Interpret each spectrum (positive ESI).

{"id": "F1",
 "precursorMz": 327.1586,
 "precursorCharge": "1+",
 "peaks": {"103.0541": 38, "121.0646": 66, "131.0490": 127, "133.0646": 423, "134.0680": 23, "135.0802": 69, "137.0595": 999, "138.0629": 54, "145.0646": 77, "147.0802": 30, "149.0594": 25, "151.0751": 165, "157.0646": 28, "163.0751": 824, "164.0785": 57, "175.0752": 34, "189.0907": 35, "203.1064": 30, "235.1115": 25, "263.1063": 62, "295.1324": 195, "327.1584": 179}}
Composition C20H23O4+; not identified further. Elutes at 3.4 min.
Assigned peaks: 121.0646: C8H9O+ | 131.0490: C9H7O+ | 133.0646: C9H9O+ | 135.0802: C9H11O+ | 137.0595: C8H9O2+ | 145.0646: C10H9O+ | 151.0751: C9H11O2+ | 163.0751: C10H11O2+ | 263.1063: C18H15O2+ | 295.1324: C19H19O3+ | 327.1584: C20H23O4+ precursor

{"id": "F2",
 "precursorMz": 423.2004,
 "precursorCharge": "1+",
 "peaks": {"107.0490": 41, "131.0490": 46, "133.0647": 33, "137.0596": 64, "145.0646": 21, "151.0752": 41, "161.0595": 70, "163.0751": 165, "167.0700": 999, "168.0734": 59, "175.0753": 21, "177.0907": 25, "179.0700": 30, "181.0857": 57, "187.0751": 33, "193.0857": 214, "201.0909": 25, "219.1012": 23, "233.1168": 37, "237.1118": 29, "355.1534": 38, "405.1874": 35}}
Composition C22H31O8+; not identified further. Elutes at 3.4 min.
Assigned peaks: 107.0490: C7H7O+ | 131.0490: C9H7O+ | 137.0596: C8H9O2+ | 151.0752: C9H11O2+ | 161.0595: C10H9O2+ | 163.0751: C10H11O2+ | 167.0700: C9H11O3+ | 181.0857: C10H13O3+ | 193.0857: C11H13O3+

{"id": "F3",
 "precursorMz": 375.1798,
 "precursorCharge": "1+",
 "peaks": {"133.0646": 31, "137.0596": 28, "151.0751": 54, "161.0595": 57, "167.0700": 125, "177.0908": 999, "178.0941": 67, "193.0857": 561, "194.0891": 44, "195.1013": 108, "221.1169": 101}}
Composition C21H27O6+; not identified further. Elutes at 3.4 min.
Assigned peaks: 151.0751: C9H11O2+ | 161.0595: C10H9O2+ | 167.0700: C9H11O3+ | 177.0908: C11H13O2+ | 193.0857: C11H13O3+ | 195.1013: C11H15O3+ | 221.1169: C13H17O3+

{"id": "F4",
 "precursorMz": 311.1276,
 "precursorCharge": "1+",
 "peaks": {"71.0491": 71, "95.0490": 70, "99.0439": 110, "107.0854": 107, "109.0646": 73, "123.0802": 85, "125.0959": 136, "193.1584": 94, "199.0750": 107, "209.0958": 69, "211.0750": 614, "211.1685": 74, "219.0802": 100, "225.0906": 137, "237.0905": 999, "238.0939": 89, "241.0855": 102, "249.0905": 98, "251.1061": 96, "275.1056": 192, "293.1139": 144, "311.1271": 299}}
Tentative composition C19H19O4+. Possibly formed in the source. Elutes at 3.4 min.
Assigned peaks: 71.0491: C4H7O+ | 95.0490: C6H7O+ | 99.0439: C5H7O2+ | 107.0854: C8H11+ | 109.0646: C7H9O+ | 123.0802: C8H11O+ | 125.0959: C8H13O+ | 199.0750: C13H11O2+ | 209.0958: C15H13O+ | 211.0750: C14H11O2+ | 219.0802: C16H11O+ | 225.0906: C15H13O2+ | 237.0905: C16H13O2+ | 241.0855: C15H13O3+ | 249.0905: C17H13O2+ | 251.1061: C17H15O2+ | 275.1056: C19H15O2+ | 311.1271: C19H19O4+ precursor

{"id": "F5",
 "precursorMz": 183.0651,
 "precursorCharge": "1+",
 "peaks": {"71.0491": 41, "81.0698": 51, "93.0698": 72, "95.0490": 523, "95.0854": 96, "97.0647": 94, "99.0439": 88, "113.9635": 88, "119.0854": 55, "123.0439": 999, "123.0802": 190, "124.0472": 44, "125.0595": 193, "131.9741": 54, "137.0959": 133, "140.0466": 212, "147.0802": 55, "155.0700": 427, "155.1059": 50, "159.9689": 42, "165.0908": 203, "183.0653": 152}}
Likely formula C9H10O4 ([M+H]+, ion C9H11O4+). Elutes at 3.4 min.
Possible structures for C9H10O4 [M+H]+ (probability): Syringaldehyde, COc1cc(C=O)cc(OC)c1O: 0.28 | 5-hydroxy-2,4-dimethoxybenzaldehyde, COc1cc(OC)c(C=O)cc1O: 0.03 | 4-hydroxy-2,5-dimethoxybenzaldehyde, COc1cc(C=O)c(OC)cc1O: 0.03 | not listed: 0.66
Assigned peaks: 71.0491: C4H7O+ | 81.0698: C6H9+ | 93.0698: C7H9+ | 95.0490: C6H7O+ | 95.0854: C7H11+ | 97.0647: C6H9O+ | 99.0439: C5H7O2+ | 123.0439: C7H7O2+ | 125.0595: C7H9O2+ | 140.0466: C7H8O3+• | 155.0700: C8H11O3+ | 183.0653: C9H11O4+ precursor

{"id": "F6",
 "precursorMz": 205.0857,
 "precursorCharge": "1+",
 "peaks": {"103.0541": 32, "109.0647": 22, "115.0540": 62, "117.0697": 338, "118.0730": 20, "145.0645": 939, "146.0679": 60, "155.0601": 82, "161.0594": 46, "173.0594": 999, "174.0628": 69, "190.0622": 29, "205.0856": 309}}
Level 3: related to the [M+H-H2O]+ ion of Sinapyl alcohol, COc1cc(C=CCO)cc(OC)c1O, with +C (+12.0000 Da). That gives C12H13O3+. Elutes at 3.4 min.
Assigned peaks: 103.0541: C8H7+ | 109.0647: C7H9O+ | 115.0540: C9H7+ | 117.0697: C9H9+ | 145.0645: C10H9O+ | 161.0594: C10H9O2+ | 173.0594: C11H9O2+ | 205.0856: C12H13O3+ precursor

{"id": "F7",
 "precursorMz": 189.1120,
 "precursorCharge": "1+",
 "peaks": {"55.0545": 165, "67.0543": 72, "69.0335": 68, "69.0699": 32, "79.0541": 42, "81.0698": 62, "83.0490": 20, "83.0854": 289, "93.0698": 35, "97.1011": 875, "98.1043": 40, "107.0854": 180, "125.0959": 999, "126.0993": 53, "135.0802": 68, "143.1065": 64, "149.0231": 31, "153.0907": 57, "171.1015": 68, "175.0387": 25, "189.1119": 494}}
Composition C9H17O4+; not identified further. Possibly formed in the source. Elutes at 3.4 min.
Assigned peaks: 55.0545: C4H7+ | 67.0543: C5H7+ | 69.0335: C4H5O+ | 79.0541: C6H7+ | 81.0698: C6H9+ | 83.0854: C6H11+ | 97.1011: C7H13+ | 107.0854: C8H11+ | 125.0959: C8H13O+ | 135.0802: C9H11O+ | 143.1065: C8H15O2+ | 153.0907: C9H13O2+ | 171.1015: C9H15O3+ | 189.1119: C9H17O4+ precursor

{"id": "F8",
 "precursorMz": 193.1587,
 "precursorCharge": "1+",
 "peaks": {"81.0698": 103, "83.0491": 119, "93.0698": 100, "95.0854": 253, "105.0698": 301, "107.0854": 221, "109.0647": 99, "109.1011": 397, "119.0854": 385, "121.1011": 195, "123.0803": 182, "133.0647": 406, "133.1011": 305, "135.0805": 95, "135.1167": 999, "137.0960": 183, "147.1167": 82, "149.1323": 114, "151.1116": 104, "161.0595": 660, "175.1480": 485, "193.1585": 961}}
Composition C13H21O+; not identified further. Elutes at 3.5 min.
Assigned peaks: 81.0698: C6H9+ | 83.0491: C5H7O+ | 93.0698: C7H9+ | 95.0854: C7H11+ | 105.0698: C8H9+ | 107.0854: C8H11+ | 109.0647: C7H9O+ | 109.1011: C8H13+ | 119.0854: C9H11+ | 121.1011: C9H13+ | 123.0803: C8H11O+ | 133.1011: C10H13+ | 135.0805: C9H11O+ | 135.1167: C10H15+ | 137.0960: C9H13O+ | 147.1167: C11H15+ | 149.1323: C11H17+ | 151.1116: C10H15O+ | 175.1480: C13H19+ | 193.1585: C13H21O+ precursor

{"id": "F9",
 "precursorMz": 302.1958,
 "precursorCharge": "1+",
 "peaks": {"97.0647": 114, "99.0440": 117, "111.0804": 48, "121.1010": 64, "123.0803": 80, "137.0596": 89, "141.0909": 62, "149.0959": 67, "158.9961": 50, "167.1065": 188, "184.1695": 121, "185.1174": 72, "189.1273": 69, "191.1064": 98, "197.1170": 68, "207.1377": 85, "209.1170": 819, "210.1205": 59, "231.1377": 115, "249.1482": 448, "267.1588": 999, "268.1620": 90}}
Likely formula C15H24O5 ([M+NH4]+, ion C15H28NO5+). Elutes at 3.5 min.
Assigned peaks: 97.0647: C6H9O+ | 99.0440: C5H7O2+ | 111.0804: C7H11O+ | 121.1010: C9H13+ | 123.0803: C8H11O+ | 137.0596: C8H9O2+ | 141.0909: C8H13O2+ | 149.0959: C10H13O+ | 167.1065: C10H15O2+ | 184.1695: C11H22NO+ | 185.1174: C10H17O3+ | 189.1273: C13H17O+ | 191.1064: C12H15O2+ | 197.1170: C11H17O3+ | 207.1377: C13H19O2+ | 209.1170: C12H17O3+ | 231.1377: C15H19O2+ | 249.1482: C15H21O3+ | 267.1588: C15H23O4+

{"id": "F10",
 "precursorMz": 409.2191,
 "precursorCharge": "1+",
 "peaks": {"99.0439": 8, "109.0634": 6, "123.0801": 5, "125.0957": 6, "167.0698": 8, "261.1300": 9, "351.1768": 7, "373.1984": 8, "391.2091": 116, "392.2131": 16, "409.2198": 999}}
Likely formula C20H34O7 ([M+Na]+, ion C20H34NaO7+). Elutes at 3.5 min.
Possible structures for C20H34O7 [M+Na]+ (probability): Rhodojaponin VI, CC1(O)CC23CC(O)C4(O)C(C(O)C(O)C4(C)C)C(C)(O)C2CCC1C3O: 0.08 | Kalmitoxin I, CC1(O)CC23C(O)C1CCC2C(C)(O)C1CC(O)C(C)(C)C1(O)C(O)C3O: 0.06 | not listed: 0.86
Assigned peaks: 99.0439: C5H7O2+ | 123.0801: C8H11O+ | 125.0957: C8H13O+ | 167.0698: C9H11O3+ | 261.1300: C10H22NaO6+ | 351.1768: C17H28NaO6+ | 391.2091: C20H32NaO6+ | 409.2198: C20H34NaO7+ precursor

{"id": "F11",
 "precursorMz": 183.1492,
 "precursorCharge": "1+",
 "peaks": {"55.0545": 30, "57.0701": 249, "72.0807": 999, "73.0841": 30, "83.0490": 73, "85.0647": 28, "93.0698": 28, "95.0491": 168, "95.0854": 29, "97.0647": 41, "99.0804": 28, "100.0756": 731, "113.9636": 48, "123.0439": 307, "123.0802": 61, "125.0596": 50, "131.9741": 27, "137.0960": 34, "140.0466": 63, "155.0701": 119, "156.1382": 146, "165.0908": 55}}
Composition C10H19N2O+; not identified further. Elutes at 3.5 min.
Assigned peaks: 57.0701: C4H9+ | 72.0807: C4H10N+ | 83.0490: C5H7O+ | 95.0491: C6H7O+ | 97.0647: C6H9O+ | 100.0756: C5H10NO+ | 123.0802: C8H11O+ | 156.1382: C9H18NO+

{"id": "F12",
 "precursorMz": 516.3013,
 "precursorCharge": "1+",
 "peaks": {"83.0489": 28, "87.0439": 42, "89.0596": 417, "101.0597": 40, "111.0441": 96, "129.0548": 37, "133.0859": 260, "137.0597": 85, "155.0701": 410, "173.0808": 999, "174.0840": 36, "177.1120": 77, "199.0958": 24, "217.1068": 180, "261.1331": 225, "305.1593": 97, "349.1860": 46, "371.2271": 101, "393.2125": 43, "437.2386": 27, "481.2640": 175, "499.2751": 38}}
Likely formula C22H42O12 ([M+NH4]+, ion C22H46NO12+). Elutes at 3.5 min.
Possible structures for C22H42O12 [M+NH4]+ (probability): O=C(O)CCCCC(=O)OCCOCCOCCOCCOCCOCCOCCOCCO: 0.30 | not listed: 0.70
Assigned peaks: 87.0439: C4H7O2+ | 89.0596: C4H9O2+ | 111.0441: C6H7O2+ | 133.0859: C6H13O3+ | 137.0597: C8H9O2+ | 155.0701: C8H11O3+ | 173.0808: C8H13O4+ | 177.1120: C8H17O4+ | 217.1068: C10H17O5+ | 261.1331: C12H21O6+ | 371.2271: C16H35O9+ | 481.2640: C22H41O11+

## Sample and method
Source given for the study: built environment
Instrument: Q Exactive
This injection: material: plastic surface swab; surface location: elevator_DoorClose; setting: research building; extract: 50% ethanol; method: C18 positive ESI Q Exactive Plus
Project: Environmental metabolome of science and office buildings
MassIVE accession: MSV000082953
